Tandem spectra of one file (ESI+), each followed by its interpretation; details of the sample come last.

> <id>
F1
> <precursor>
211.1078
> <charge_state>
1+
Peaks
194.081=7 [C10H12NO3+]
177.077=4
176.071=25 [C10H10NO2+]
168.101=11 [C9H14NO2+]
151.093=15
150.091=100 [C9H12NO+]
136.074=3
135.093=3
134.022=4
133.081=3
132.080=25 [C9H10N+]
122.095=6 [C8H12N+]
120.081=6 [C8H10N+]
117.056=8
112.053=4
108.080=14 [C7H10N+]
108.044=11 [C6H6NO+]
94.065=13 [C6H8N+]
87.045=7
82.066=9 [C5H8N+]
//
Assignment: Ion formula C10H15N2O3+; adduct and structure open. Retention 4.2 min.

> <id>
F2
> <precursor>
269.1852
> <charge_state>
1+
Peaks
269.185=32 [C14H25N2O3+ precursor]
252.187=10
251.175=37 [C14H23N2O2+]
233.164=100 [C14H21N2O+]
226.131=13 [C11H18N2O3+•]
221.162=19
215.148=10
214.118=9
213.121=59
207.179=8
207.150=18 [C12H19N2O+]
206.166=12
205.170=59 [C13H21N2+]
203.155=15 [C13H19N2+]
195.114=17
192.156=11
191.152=75
179.154=67 [C11H19N2+]
178.146=22 [C11H18N2+•]
177.138=13 [C11H17N2+]
177.100=21
176.092=10
174.124=8
163.120=11
161.104=9
159.090=8
159.036=9
149.107=16 [C9H13N2+]
148.099=42 [C9H12N2+•]
147.091=23 [C9H11N2+]
136.095=9
135.090=41
134.084=8
123.090=19
122.082=24 [C4H12NO3+]
121.076=28 [C7H9N2+]
//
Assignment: Ion C14H25N2O3+, likely [M+H]+ of C14H24N2O3; structure open. Retention 5.4 min.

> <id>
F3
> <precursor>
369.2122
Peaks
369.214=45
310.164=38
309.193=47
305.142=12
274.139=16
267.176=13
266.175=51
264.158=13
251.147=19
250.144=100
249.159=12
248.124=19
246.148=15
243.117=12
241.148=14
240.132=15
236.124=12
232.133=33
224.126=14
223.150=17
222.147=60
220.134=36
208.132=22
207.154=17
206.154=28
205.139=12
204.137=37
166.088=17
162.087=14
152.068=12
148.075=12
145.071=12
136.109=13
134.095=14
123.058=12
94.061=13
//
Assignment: No annotation. Retention 4.4 min.

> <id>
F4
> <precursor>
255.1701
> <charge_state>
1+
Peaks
255.168=48 [C13H23N2O3+ precursor]
240.151=12
237.159=37 [C13H21N2O2+]
220.152=27
219.147=91 [C13H19N2O+]
213.123=13 [C10H17N2O3+]
208.141=13
207.148=31 [C12H19N2O+]
201.136=14
194.144=21
193.134=24 [C11H17N2O+]
191.153=70 [C12H19N2+]
189.139=20 [C12H17N2+]
182.097=15
177.138=100 [C11H17N2+]
177.102=18 [C10H13N2O+]
176.132=12
176.094=39 [C10H12N2O+•]
171.097=14
166.143=11
165.138=92 [C10H17N2+]
164.132=41 [C10H16N2+•]
163.124=18 [C10H15N2+]
162.116=14
160.105=12
159.094=13
151.119=11
149.108=17 [C9H13N2+]
148.097=63 [C6H14NO3+]
147.092=28
135.090=56
134.084=31 [C8H10N2+•]
123.093=21
122.081=55 [C4H12NO3+]
121.074=29
109.075=14 [C6H9N2+]
//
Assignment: Ion C13H23N2O3+, likely [M+H]+ of C13H22N2O3; structure open. Retention 4.8 min.

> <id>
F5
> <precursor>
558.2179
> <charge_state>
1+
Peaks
558.214=3 [C25H36NO13+ precursor]
540.207=3
376.161=5 [C16H26NO9+]
294.106=6
293.102=27 [C15H17O6+]
266.123=9 [C10H20NO7+]
257.079=4
249.114=9
248.113=32 [C10H18NO6+]
230.103=9 [C10H16NO5+]
222.109=4
213.088=4
188.081=3
187.073=4
182.084=6
173.061=4
169.048=3
148.046=11
147.044=100 [C9H7O2+]
119.049=6 [C8H7O+]
111.045=8
104.072=4
//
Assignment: Ion C25H36NO13+, likely [M+H]+ of C25H35NO13; structure open. Retention 4.4 min.

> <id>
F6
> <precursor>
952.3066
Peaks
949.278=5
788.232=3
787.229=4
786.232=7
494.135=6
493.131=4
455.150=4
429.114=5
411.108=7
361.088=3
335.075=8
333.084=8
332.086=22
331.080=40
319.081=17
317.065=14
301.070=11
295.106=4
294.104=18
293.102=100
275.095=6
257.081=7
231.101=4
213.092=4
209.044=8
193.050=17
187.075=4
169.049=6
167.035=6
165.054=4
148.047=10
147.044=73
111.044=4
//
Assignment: No annotation. Retention 5.0 min.

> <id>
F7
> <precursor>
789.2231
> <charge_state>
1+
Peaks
771.203=6
701.315=5
515.691=6
498.185=7
480.110=7
427.102=5 [C22H19O9+]
359.073=10 [C18H15O8+]
335.073=33
331.079=6 [C17H15O7+]
318.067=20
317.064=96 [C16H13O7+]
309.101=7
294.104=14
293.101=38 [C15H17O6+]
275.090=8 [C15H15O5+]
258.092=5
257.074=6
215.067=9
214.095=7
213.092=11 [C14H13O2+]
210.050=9
209.045=42 [C10H9O5+]
199.092=6
195.093=5
185.096=12 [C13H13O+]
181.054=9
173.053=6
171.079=7 [C12H11O+]
169.047=6
168.038=7
167.034=46 [C8H7O4+]
163.034=13
148.049=23
147.044=100 [C9H7O2+]
111.007=7 [C5H3O3+]
83.048=7
//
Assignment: Ion C37H41O19+, likely [M+H]+ of C37H40O19; structure open. Retention 4.9 min.

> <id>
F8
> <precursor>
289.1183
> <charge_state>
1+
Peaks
272.089=6
243.110=5
227.094=7
226.083=16
217.104=5
216.103=22 [C13H14NO2+]
212.072=8
210.091=23 [C14H12NO+]
208.077=6 [C14H10NO+]
203.088=6
202.087=6 [C12H12NO2+]
200.112=4
198.093=11 [C13H12NO+]
192.078=5
188.071=8 [C11H10NO2+]
184.078=9
182.096=11 [C13H12N+]
181.084=5
180.080=29 [C13H10N+]
175.124=4 [C11H15N2+]
171.098=11
170.096=100 [C12H12N+]
169.082=9
168.080=31 [C12H10N+]
167.073=7
157.087=4
156.080=12 [C11H10N+]
155.072=9
153.070=6 [C12H9+]
146.060=9 [C9H8NO+]
143.084=6
135.090=5
131.068=4
130.063=6
129.069=6 [C10H9+]
118.066=5 [C8H8N+]
//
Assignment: Ion C15H17N2O4+, likely [M+H]+ of C15H16N2O4; structure open. Retention 4.2 min.
Ranked candidates for C15H16N2O4 [M+H]+: O=C(O)CCC1NC(C(=O)O)Cc2c1[nH]c1ccccc21: 0.49; O=C(O)CCC1(C(=O)O)NCCc2c1[nH]c1ccccc21: 0.09; other: 0.42

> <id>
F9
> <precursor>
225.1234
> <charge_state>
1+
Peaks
208.097=20 [C11H14NO3+]
183.118=6
182.116=49
179.122=4
179.087=4
176.135=5
157.077=4 [C10H9N2+]
145.022=4
138.120=4
138.095=4
137.114=18
136.112=100 [C9H14N+]
135.090=8
134.108=4
130.068=6
124.074=4
122.095=8
122.058=6
121.089=34 [C8H11N+•]
120.080=13 [C8H10N+]
119.088=6
115.968=5
110.035=4
109.077=4
108.080=12 [C7H10N+]
108.044=24 [C6H6NO+]
107.089=4
95.061=4 [C5H7N2+]
94.067=19
94.028=9 [C5H4NO+]
92.054=5
91.056=4
84.946=3
82.065=8 [C5H8N+]
80.051=20
77.033=4
//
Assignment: Ion C11H17N2O3+, likely [M+H]+ of C11H16N2O3; structure open. Retention 5.1 min.

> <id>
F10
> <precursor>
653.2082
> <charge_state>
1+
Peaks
651.319=8
651.278=9
651.215=6
650.287=7
570.286=6
548.235=7
509.210=6
493.154=7 [C20H29O14+]
455.165=7
409.183=6
324.156=8
317.067=19 [C16H13O7+]
313.123=8 [C22H17O2+]
294.109=7
293.101=28 [C15H17O6+]
287.153=8
259.102=7 [C8H19O9+]
256.122=7
215.145=6
213.093=9
187.073=7
167.040=12
163.039=9 [C9H7O3+]
159.102=8 [C8H15O3+]
150.090=7
148.046=15
147.105=8
147.043=100 [C9H7O2+]
145.048=7
127.040=7 [C6H7O3+]
119.047=8
112.084=7
111.040=6
94.051=8
91.051=6
81.033=6 [C5H5O+]
//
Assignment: Ion formula C30H37O16+; adduct and structure open. Retention 5.0 min.

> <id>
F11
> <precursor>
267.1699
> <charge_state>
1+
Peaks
250.166=31
249.161=62 [C14H21N2O2+]
231.145=14
221.126=30
207.112=28 [C11H15N2O2+]
205.139=16
204.152=14
203.118=41 [C12H15N2O+]
202.105=18
201.101=14 [C12H13N2O+]
195.109=14
192.097=14
191.120=16
190.113=19
189.101=16 [C11H13N2O+]
177.141=14
177.107=16
175.122=38 [C11H15N2+]
174.110=24
173.107=100 [C11H13N2+]
171.093=17 [C11H11N2+]
163.122=36 [C10H15N2+]
163.089=19
162.114=36 [C10H14N2+•]
161.107=29 [C10H13N2+]
159.092=19
149.107=40 [C9H13N2+]
148.100=37 [C9H12N2+•]
147.091=67 [C9H11N2+]
146.094=32
136.078=15
135.091=20 [C8H11N2+]
133.075=21 [C8H9N2+]
131.070=15 [C6H11O3+]
123.045=14 [C7H7O2+]
106.065=19 [C7H8N+]
//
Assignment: Ion formula probably C14H23N2O3+. Retention 4.3 min.

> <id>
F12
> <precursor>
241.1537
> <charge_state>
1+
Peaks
241.154=24 [C12H21N2O3+ precursor]
239.174=14
223.144=20 [C12H19N2O2+]
206.136=10
205.134=63 [C12H17N2O+]
195.093=8
193.133=20 [C11H17N2O+]
187.092=9
179.116=17
178.141=10
177.139=56 [C11H17N2+]
175.121=33
163.122=40 [C10H15N2+]
163.081=11
162.077=10
161.072=8 [C9H9N2O+]
153.139=8 [C9H17N2+]
151.123=100 [C9H15N2+]
150.116=15 [C9H14N2+•]
149.108=10 [C9H13N2+]
144.071=15
136.070=13
135.090=27
134.082=54
133.075=31
132.068=9
121.075=11 [C7H9N2+]
120.065=16 [C4H10NO3+]
110.084=14
110.058=9
109.073=8
108.069=25 [C6H8N2+•]
107.059=15
103.124=8
95.063=10
92.052=10
//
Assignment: Ion C12H21N2O3+, likely [M+H]+ of C12H20N2O3; structure open. Retention 4.6 min.

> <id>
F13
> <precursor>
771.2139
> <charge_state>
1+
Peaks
771.220=10 [C37H39O18+ precursor]
769.372=6
769.305=4
765.095=5
755.279=5
752.292=4
711.302=5
618.225=5
564.093=4
544.229=5
541.482=5
531.240=5 [C32H35O7+]
499.773=6
488.195=7
472.196=5
462.260=4
417.673=5
410.475=4
339.156=4
320.065=6
318.072=17
317.197=4
317.068=100 [C16H13O7+]
293.103=24 [C15H17O6+]
289.073=5 [C15H13O6+]
279.130=4
201.111=5 [C10H17O4+]
180.121=5
177.057=6
163.034=5
148.048=9
147.043=42 [C9H7O2+]
119.049=10 [C8H7O+]
111.051=4
107.064=7
86.949=5
//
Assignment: Ion formula C37H39O18+; adduct and structure open. Retention 5.2 min.

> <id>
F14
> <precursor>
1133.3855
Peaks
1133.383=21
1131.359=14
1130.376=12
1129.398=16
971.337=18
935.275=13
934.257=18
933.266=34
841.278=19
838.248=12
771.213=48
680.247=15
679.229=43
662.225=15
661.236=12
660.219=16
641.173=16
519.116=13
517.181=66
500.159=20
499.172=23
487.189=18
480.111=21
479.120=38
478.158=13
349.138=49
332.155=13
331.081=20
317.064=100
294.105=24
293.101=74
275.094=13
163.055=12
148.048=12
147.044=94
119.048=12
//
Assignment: Unassigned. Retention 4.7 min.

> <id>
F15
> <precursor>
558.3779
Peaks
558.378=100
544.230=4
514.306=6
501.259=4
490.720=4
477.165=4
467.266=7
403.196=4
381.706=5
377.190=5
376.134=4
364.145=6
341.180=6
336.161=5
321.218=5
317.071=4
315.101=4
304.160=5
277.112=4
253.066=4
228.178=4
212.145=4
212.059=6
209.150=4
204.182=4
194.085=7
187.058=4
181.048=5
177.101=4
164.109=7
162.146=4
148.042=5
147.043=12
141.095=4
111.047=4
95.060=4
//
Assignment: Not annotated. Retention 5.4 min.

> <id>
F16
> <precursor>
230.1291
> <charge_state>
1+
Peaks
230.129=100 [C13H16N3O+ precursor]
214.105=11
213.102=69 [C13H13N2O+]
211.087=4
203.120=3
198.080=4
196.075=8
188.105=8
188.083=10 [C10H10N3O+]
187.085=3
186.092=5 [C12H12NO+]
185.104=3
185.083=3
184.077=4
173.081=6
172.078=5
171.081=6 [C12H11O+]
170.065=2
169.066=5 [C12H9O+]
168.081=4 [C12H10N+]
167.073=3
160.075=8 [C10H10NO+]
159.069=12 [C10H9NO+•]
153.069=11 [C12H9+]
152.061=6
147.073=4
146.060=7 [C9H8NO+]
145.066=3 [C10H9O+]
135.091=2
131.049=2
128.063=6
120.067=2
119.057=2
107.050=9 [C7H7O+]
103.054=4 [C8H7+]
94.065=3
//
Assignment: Ion C13H16N3O+, likely [M+H]+ of C13H15N3O; structure open. Retention 4.3 min.

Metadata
Source: Solanum tuberosum
Acquired on: maXis Impact
Method: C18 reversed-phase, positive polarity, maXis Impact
Strain: Purple Majesty
Flesh color: Purple
Material: potato tuber
Treatment: Chips
Project: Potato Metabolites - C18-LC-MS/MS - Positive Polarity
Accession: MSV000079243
